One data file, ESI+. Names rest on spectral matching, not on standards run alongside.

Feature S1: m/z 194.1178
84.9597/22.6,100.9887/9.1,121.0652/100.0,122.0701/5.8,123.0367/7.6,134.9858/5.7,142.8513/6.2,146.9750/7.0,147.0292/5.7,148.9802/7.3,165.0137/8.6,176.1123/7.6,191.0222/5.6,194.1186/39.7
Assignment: Ion formula C11H16NO2+; adduct and structure open. tR 0.9 min.
Peaks: 121.0652: C8H9O+; 194.1186: C11H16NO2+ precursor

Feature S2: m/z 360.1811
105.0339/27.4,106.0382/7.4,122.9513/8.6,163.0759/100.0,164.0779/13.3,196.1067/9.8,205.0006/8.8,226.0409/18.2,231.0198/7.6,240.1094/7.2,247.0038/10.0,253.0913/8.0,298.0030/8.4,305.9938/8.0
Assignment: Ion formula C20H26NO5+; adduct and structure open. tR 1.4 min.
Peaks: 105.0339: C7H5O+; 163.0759: C10H11O2+

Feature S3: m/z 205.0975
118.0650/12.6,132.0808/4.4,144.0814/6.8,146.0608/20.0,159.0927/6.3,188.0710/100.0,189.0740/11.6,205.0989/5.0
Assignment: C11H12N2O2, seen as [M+H]+. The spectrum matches Tryptophan, NC(Cc1c[nH]c2ccccc12)C(=O)O (MSI level 2). Alternative with the same formula: O=C(O)CNCc1c[nH]c2ccccc12. tR 2.5 min.
Peaks: 118.0650: C8H8N+; 132.0808: C9H10N+; 144.0814: C10H10N+; 146.0608: C9H8NO+; 159.0927: C10H11N2+; 188.0710: C11H10NO2+; 205.0989: C11H13N2O2+ precursor

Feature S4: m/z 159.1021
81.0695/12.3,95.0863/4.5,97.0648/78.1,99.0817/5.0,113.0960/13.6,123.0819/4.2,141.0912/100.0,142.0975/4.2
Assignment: C8H15O3+; most likely C8H14O3 as [M+H]+. No structure assigned. tR 2.7 min.
Ranked candidates for C8H14O3 [M+H]+: 7-keto-n-caprylic acid, CC(=O)CCCCCC(=O)O (10%); none of these (90%)
Peaks: 81.0695: C6H9+; 95.0863: C7H11+; 97.0648: C6H9O+; 113.0960: C7H13O+; 141.0912: C8H13O2+

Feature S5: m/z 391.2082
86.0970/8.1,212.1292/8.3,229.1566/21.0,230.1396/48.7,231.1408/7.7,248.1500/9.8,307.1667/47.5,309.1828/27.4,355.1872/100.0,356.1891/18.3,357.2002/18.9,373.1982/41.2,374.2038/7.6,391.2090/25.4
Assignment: C17H31N2O8+; most likely C17H30N2O8 as [M+H]+. No structure assigned. Likely class: Carboxylic acids and derivatives. tR 2.7 min.
Ranked candidates for C17H30N2O8 [M+H]+: CC(C)CC(NCC(=O)C(O)C(O)C(O)CO)C(=O)N1CCCC1C(=O)O (in silico) (17%); CCC(C)C(NCC(=O)C(O)C(O)C(O)CO)C(=O)N1CCCC1C(=O)O (in silico) (3%); none of these (80%)
Peaks: 86.0970: C5H12N+; 212.1292: C11H18NO3+; 230.1396: C11H20NO4+; 248.1500: C11H22NO5+; 307.1667: C16H23N2O4+; 355.1872: C17H27N2O6+; 373.1982: C17H29N2O7+; 391.2090: C17H31N2O8+ precursor

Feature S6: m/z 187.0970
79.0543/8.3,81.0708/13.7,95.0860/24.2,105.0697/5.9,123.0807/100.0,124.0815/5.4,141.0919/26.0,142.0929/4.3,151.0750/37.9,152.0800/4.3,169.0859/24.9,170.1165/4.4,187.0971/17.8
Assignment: C9H15O4+; most likely C9H14O4 as [M+H]+. No structure assigned. tR 2.8 min.
Ranked candidates for C9H14O4 [M+H]+: 3-(7-oxooxepan-2-yl)propanoic acid, O=C(O)CCC1CCCCC(=O)O1 (6%); none of these (94%)
Peaks: 79.0543: C6H7+; 81.0708: C6H9+; 95.0860: C7H11+; 105.0697: C8H9+; 123.0807: C8H11O+; 141.0919: C8H13O2+; 151.0750: C9H11O2+; 169.0859: C9H13O3+; 187.0971: C9H15O4+ precursor

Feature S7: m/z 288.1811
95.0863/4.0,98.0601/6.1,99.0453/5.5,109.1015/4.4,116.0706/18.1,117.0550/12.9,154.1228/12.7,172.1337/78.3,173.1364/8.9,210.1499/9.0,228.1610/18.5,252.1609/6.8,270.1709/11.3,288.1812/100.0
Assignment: Ion formula C14H26NO5+; adduct and structure open. tR 2.9 min.
Peaks: 95.0863: C7H11+; 98.0601: C5H8NO+; 109.1015: C8H13+; 116.0706: C5H10NO2+; 117.0550: C5H9O3+; 154.1228: C9H16NO+; 172.1337: C9H18NO2+; 210.1499: C12H20NO2+; 270.1709: C14H24NO4+; 288.1812: C14H26NO5+ precursor

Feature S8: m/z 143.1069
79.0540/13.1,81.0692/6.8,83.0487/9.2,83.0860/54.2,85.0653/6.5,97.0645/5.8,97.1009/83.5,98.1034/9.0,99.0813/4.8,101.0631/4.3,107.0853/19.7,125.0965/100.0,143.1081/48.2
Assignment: Ion formula C8H15O2+; adduct and structure open. tR 2.9 min.
Peaks: 79.0540: C6H7+; 81.0692: C6H9+; 83.0487: C5H7O+; 83.0860: C6H11+; 85.0653: C5H9O+; 97.0645: C6H9O+; 97.1009: C7H13+; 99.0813: C6H11O+; 107.0853: C8H11+; 125.0965: C8H13O+; 143.1081: C8H15O2+ precursor

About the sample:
Sample origin: Homo sapiens
Mass spectrometer: maXis
Sample metadata: extract: 90% EtOH; treatment: antibiotic use within <1 week; clinical group: vaginal birth; material: stool
Study: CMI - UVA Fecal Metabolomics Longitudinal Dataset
